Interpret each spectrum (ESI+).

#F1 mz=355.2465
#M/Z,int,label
55.0170,21,C3H3O+
55.0533,92,C4H7+
67.0531,70,C5H7+
69.0327,16,C4H5O+
69.0694,89,C5H9+
69.8798,12,
79.0543,66,C6H7+
81.0693,79,C6H9+
83.0492,21,C5H7O+
83.0854,38,C6H11+
91.0551,62,C7H7+
93.0678,9,
95.0480,21,C6H7O+
97.0637,27,C6H9O+
97.0750,10,
97.1003,32,C7H13+
105.0693,29,C8H9+
107.0838,64,
109.0647,22,C7H9O+
111.0809,24,C7H11O+
113.0602,14,C6H9O2+
117.0715,30,
119.0855,22,C9H11+
133.1031,28,
135.0818,22,
141.9974,21,
147.1181,18,
167.0391,44,
167.8683,6,
171.1167,47,C13H15+
177.1262,100,C12H17O+
179.1425,20,C12H19O+
209.0756,10,
249.2221,20,
Assignment: C18H36NaO5+; most likely C18H36O5 as [M+Na]+. No structure assigned. Likely class: Fatty Acyls. Another ion of the same compound would help confirm this. RT 8.1 min.

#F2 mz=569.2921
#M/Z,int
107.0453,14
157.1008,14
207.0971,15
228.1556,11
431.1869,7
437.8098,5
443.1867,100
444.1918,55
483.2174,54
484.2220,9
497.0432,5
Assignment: Unknown. RT 7.8 min.

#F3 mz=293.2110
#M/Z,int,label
55.0535,100,C4H7+
67.0540,12,C5H7+
77.0384,5,C6H5+
79.0540,41,C6H7+
83.0527,8,
84.9615,7,
91.0534,43,C7H7+
105.0694,17,C8H9+
107.0488,52,C7H7O+
107.0848,11,C8H11+
117.0687,20,
119.0845,7,C9H11+
133.1001,11,C10H13+
147.1167,9,C11H15+
167.0865,25,
Assignment: Composition C18H29O3+; not identified further. RT 8.0 min.

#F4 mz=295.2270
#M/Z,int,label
55.0172,30,C3H3O+
55.0541,100,C4H7+
57.0335,14,C3H5O+
64.9371,11,
67.0538,44,C5H7+
69.0696,33,C5H9+
77.0384,31,C6H5+
79.0543,70,C6H7+
81.0326,42,C5H5O+
81.0695,78,C6H9+
83.0478,35,
91.0543,22,C7H7+
93.0689,28,C7H9+
107.0844,41,
109.1012,10,C8H13+
117.0683,15,
119.0869,4,
123.0829,7,
131.0845,15,C10H11+
135.0776,6,
183.9230,4,
187.0775,22,
Assignment: C18H31O3+; most likely C18H30O3 as [M+H]+. No structure assigned. RT 8.2 min.

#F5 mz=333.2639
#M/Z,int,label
55.0538,74,C4H7+
56.9647,11,
57.0695,92,C4H9+
67.0536,100,C5H7+
69.0697,19,C5H9+
71.0839,10,
81.0691,90,C6H9+
91.0531,13,
93.0712,32,
95.0851,47,C7H11+
105.0673,16,
109.1011,19,C8H13+
111.0789,10,
119.0835,10,
121.1014,14,C9H13+
125.0949,6,C8H13O+
131.0844,6,
133.0996,8,
137.1322,17,C10H17+
Assignment: C18H37O5+; most likely C18H36O5 as [M+H]+. No structure assigned. RT 7.9 min.

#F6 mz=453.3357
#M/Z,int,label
57.0392,10,
67.0532,43,C5H7+
93.0693,33,C7H9+
95.0858,34,C7H11+
105.0692,30,C8H9+
107.0863,67,C8H11+
109.0632,34,
119.0847,44,C9H11+
123.0798,19,C8H11O+
125.0956,20,C8H13O+
131.0822,13,
133.1114,45,
147.1169,100,C11H15+
147.1528,5,
159.1168,64,C12H15+
163.1465,21,
171.0133,46,
177.1670,46,
185.1329,62,C14H17+
187.1498,43,
191.1075,8,
197.1307,35,
199.1496,52,
201.1644,64,C15H21+
205.1580,30,C14H21O+
213.7864,12,
215.1806,33,
225.1567,13,
279.0434,41,
363.3018,22,
389.3174,17,
407.3284,67,
Assignment: Composition C30H45O3+; not identified further. Likely class: Prenol lipids. RT 8.1 min.
Chance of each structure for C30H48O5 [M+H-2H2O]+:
euscaphic acid, CC1CCC2(C(=O)O)CCC3(C)C(=CCC4C5(C)CC(O)C(O)C(C)(C)C5CCC43C)C2C1(C)O 0.06
Asiatic Acid, CC1CCC2(C(=O)O)CCC3(C)C(=CCC4C5(C)CC(O)C(O)C(C)(CO)C5CCC43C)C2C1C 0.04
not listed 0.90

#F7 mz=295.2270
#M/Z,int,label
55.0171,38,C3H3O+
55.0538,100,C4H7+
61.0091,35,
67.0536,52,C5H7+
79.0542,14,C6H7+
81.0704,10,C6H9+
95.0516,18,
97.0998,16,
119.0835,8,
134.1030,34,
151.1079,23,
162.0061,22,
168.9369,32,
Assignment: Composition C18H31O3+; not identified further. RT 8.2 min.

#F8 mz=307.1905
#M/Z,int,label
55.0176,100,C3H3O+
55.0548,39,C4H7+
56.9426,40,
57.0338,85,C3H5O+
68.0576,54,
77.0384,19,C6H5+
78.0457,18,C6H6+•
79.0532,21,C6H7+
91.0546,83,C7H7+
93.0693,45,C7H9+
97.0293,33,
107.0486,9,C7H7O+
107.0853,66,C8H11+
117.0683,15,
123.9275,8,
132.0556,56,
132.0795,8,
133.0631,24,
144.9920,20,
159.0791,84,
168.0932,18,C13H12+•
188.8330,18,
282.1617,15,
Assignment: Composition C18H27O4+; not identified further. RT 7.8 min.
Chance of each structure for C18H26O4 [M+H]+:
C=CC(=O)OCC1CC2CC1C1CC(COC(O)C=C)CC21 0.05
not listed 0.95

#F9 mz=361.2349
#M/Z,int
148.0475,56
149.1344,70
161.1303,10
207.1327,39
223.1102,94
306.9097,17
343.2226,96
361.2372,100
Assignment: No confident match or formula. RT 8.2 min.

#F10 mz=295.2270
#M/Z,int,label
55.0177,32,C3H3O+
55.0539,100,C4H7+
57.0687,11,
69.0346,6,
69.0709,14,
77.0388,16,C6H5+
81.0330,14,C5H5O+
81.0691,24,C6H9+
93.0695,10,C7H9+
95.0861,12,C7H11+
107.0865,8,
128.0618,10,
141.0676,9,
185.1324,7,
Assignment: Composition C18H31O3+; not identified further. RT 8.1 min.

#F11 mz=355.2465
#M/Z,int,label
55.0534,23,C4H7+
67.0532,48,C5H7+
69.0695,100,C5H9+
81.0694,84,C6H9+
93.0710,7,
97.0660,19,
97.1010,66,C7H13+
109.0995,26,
136.1368,15,
144.0873,38,
159.0809,53,
165.0684,25,
180.0118,24,
Assignment: C18H36NaO5+; most likely C18H36O5 as [M+Na]+. No structure assigned. Likely class: Fatty Acyls. Another ion of the same compound would help confirm this. RT 7.9 min.

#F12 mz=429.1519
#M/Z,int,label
55.0535,100,C4H7+
109.1011,37,C8H13+
134.1194,41,
135.1150,20,
138.0308,48,C7H6O3+•
146.0448,49,
165.0343,36,
167.0439,21,
169.1034,45,
383.2094,14,
429.1536,90,C21H26NaO8+ precursor
Assignment: Composition C21H26NaO8+; not identified further. Another ion of the same compound would help confirm this. RT 7.7 min.

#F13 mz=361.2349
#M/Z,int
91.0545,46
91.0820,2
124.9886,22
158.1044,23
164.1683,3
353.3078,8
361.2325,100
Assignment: Unassigned. RT 8.0 min.

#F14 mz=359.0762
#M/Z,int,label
128.0609,12,C10H8+•
183.0772,8,
199.0370,8,
201.0547,8,C12H9O3+
210.0315,9,
213.0556,13,
226.0258,13,
227.0348,10,
241.0147,22,
241.0489,29,C14H9O4+
254.0211,9,
255.0296,11,
256.0347,12,
257.0358,9,
258.0492,8,
267.0287,9,
269.0070,38,
270.0158,15,
273.0402,9,
283.0197,8,
284.0320,21,C15H8O6+•
285.0386,34,C15H9O6+ (loss of C3H6O2)
286.0098,23,
288.0601,16,
297.0052,15,
298.0452,18,
300.0263,9,
301.0345,47,C15H9O7+ (loss of C3H6O)
311.0189,14,
313.0348,48,C16H9O7+ (loss of C2H6O)
315.0509,29,
328.0596,19,
329.0289,100,C16H9O8+ (loss of C2H6)
343.0444,27,C17H11O8+ (loss of CH4)
344.0525,41,C17H12O8+•
345.0508,8,
Assignment: C18H15O8+; most likely C18H14O8 as [M+H]+. No structure assigned. RT 7.7 min.
Chance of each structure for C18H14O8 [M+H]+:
COc1cc2c(=O)oc3c(OC)c(OC)cc4c(=O)oc(c1OC)c2c34 0.13
not listed 0.87

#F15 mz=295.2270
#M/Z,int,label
53.0383,26,C4H5+
55.0174,98,C3H3O+
55.0533,57,C4H7+
65.0379,11,C5H5+
67.0536,100,C5H7+
69.0344,9,
69.0703,45,C5H9+
70.9346,5,
71.0883,11,
77.0368,9,
79.0204,17,
79.0532,26,C6H7+
81.0698,20,C6H9+
83.0487,11,C5H7O+
83.0847,9,C6H11+
84.9596,6,
91.0544,54,C7H7+
93.0688,15,C7H9+
95.0858,12,C7H11+
97.0636,20,
105.0691,24,C8H9+
107.0859,14,C8H11+
111.0110,6,
119.0846,52,C9H11+
121.1000,4,
151.1124,12,C10H15O+
277.7153,6,
Assignment: Composition C18H31O3+; not identified further. RT 8.1 min.

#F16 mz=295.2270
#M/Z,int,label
55.0178,71,C3H3O+
55.0533,69,C4H7+
57.0314,23,
57.0708,35,
67.0535,100,C5H7+
69.0322,25,
69.0698,41,C5H9+
71.0487,5,C4H7O+
77.0383,33,C6H5+
79.0538,9,C6H7+
81.0330,64,C5H5O+
81.0703,83,C6H9+
83.0472,31,
83.0860,20,C6H11+
93.0697,69,C7H9+
95.0858,35,C7H11+
97.0640,58,C6H9O+
105.0693,6,C8H9+
107.0841,20,
109.0633,25,
117.0688,49,C9H9+
119.0153,13,
119.0852,38,C9H11+
121.0626,15,
135.1172,28,C10H15+
143.0869,4,
275.2010,10,
Assignment: C18H31O3+; most likely C18H30O3 as [M+H]+. No structure assigned. RT 8.1 min.

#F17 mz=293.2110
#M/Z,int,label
55.0175,35,C3H3O+
57.0715,20,
67.0531,45,
77.0385,26,C6H5+
81.0699,58,C6H9+
91.0533,49,C7H7+
93.0680,22,
95.0840,16,
96.0256,15,
97.1016,28,C7H13+
105.0684,45,
107.0845,100,C8H11+
111.0428,38,
128.0419,38,
131.0466,6,
203.0748,24,
271.3413,10,
Assignment: Composition C18H29O3+; not identified further. RT 8.0 min.

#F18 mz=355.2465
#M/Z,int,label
57.0698,59,C4H9+
67.0534,35,C5H7+
69.0322,11,
69.0693,56,C5H9+
79.0539,63,C6H7+
81.0695,96,C6H9+
83.0486,8,C5H7O+
93.0689,100,C7H9+
95.0484,38,C6H7O+
95.0845,65,C7H11+
96.0873,14,
97.0642,27,C6H9O+
105.0692,30,C8H9+
107.0846,32,C8H11+
109.1013,47,C8H13+
120.1536,12,
121.0885,7,
121.1000,11,
135.0817,51,
159.1167,21,C12H15+
177.1259,23,
187.1462,48,
207.1602,8,
225.0796,36,
273.0569,5,
Assignment: C18H36NaO5+; most likely C18H36O5 as [M+Na]+. No structure assigned. Likely class: Fatty Acyls. Another ion of the same compound would help confirm this. RT 8.1 min.

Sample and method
Species: Austrobuxus carunculatus
Preparation in this study: Fruit extracted with ethyl acetate; Agilent 6540 Q-TOF LC-MS/MS, DDA, positive ionisation.
Sample metadata: extract: ethyl acetate; method: Agilent 6540 Q-TOF, DDA, positive mode; material: fruit
Study: Austrobuxus carunculatus submission
Repository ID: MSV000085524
